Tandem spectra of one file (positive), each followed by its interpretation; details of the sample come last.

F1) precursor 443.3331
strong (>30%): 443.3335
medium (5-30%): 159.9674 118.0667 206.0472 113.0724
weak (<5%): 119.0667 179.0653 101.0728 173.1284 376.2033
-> Unknown. It comes off at 1450 s.

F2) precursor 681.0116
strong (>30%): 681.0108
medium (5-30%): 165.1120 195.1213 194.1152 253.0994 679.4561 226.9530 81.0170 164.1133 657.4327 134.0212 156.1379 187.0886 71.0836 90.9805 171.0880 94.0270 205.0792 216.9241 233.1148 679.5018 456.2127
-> Unknown. It comes off at 1459 s.

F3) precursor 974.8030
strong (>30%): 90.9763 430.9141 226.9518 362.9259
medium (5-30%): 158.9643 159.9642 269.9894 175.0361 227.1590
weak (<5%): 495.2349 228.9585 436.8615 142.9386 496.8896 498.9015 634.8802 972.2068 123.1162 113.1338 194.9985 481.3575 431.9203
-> No confident match or formula. It comes off at 1452 s.

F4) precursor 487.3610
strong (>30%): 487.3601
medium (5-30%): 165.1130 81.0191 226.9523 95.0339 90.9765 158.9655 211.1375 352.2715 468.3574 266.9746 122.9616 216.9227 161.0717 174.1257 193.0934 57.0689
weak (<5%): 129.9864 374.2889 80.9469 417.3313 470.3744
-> No confident match or formula. It comes off at 1455 s.

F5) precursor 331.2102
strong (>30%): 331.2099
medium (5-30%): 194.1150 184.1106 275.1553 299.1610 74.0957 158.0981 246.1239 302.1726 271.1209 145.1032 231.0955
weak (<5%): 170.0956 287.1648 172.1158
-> No annotation. It comes off at 1441 s.

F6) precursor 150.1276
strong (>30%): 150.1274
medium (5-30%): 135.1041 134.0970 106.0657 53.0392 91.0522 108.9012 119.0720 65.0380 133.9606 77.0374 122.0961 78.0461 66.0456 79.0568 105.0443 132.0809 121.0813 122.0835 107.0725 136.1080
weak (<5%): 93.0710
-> Ion formula C10H16N+; adduct and structure open. Estimated probability 0.99. It comes off at 1466 s.
Peak formulas, by exact mass: 53.0392 C4H5+ loss of C6H11N; 65.0380 C5H5+ loss of C5H11N; 78.0461 C6H6+•; 106.0657 C7H8N+ loss of C3H8; 107.0725 C7H9N+•; 122.0961 C8H12N+ loss of C2H4; 134.0970 C9H12N+ loss of CH4; 135.1041 C9H13N+•; 150.1274 precursor

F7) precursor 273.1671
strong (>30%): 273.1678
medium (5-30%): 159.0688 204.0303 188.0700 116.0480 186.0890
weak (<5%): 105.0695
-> Unassigned. It comes off at 1451 s.

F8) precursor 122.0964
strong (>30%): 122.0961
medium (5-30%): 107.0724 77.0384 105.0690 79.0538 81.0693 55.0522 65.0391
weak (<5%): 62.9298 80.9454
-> Ion formula C8H12N+; adduct and structure open. Estimated probability 1.00. It comes off at 1454 s.
Peak formulas, by exact mass: 65.0391 C5H5+ loss of C3H7N; 77.0384 C6H5+ loss of C2H7N; 79.0538 C6H7+ loss of C2H5N; 81.0693 C6H9+ loss of C2H3N; 105.0690 C8H9+ loss of NH3; 107.0724 C7H9N+•; 122.0961 precursor

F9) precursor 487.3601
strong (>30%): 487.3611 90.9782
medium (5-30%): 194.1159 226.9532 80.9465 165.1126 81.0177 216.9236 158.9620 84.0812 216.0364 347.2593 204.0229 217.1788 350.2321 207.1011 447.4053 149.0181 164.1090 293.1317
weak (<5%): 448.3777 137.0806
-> Unassigned. It comes off at 1439 s.

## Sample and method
Organism: Pseudomonas aeruginosa
MS platform: timsTOF Pro
Strain: isolate Psae1439
Material: bacterial cell pellet
Time: grown to OD600 about 2
Method: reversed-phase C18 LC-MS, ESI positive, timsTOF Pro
Extract: methanol
Medium: LB medium
Data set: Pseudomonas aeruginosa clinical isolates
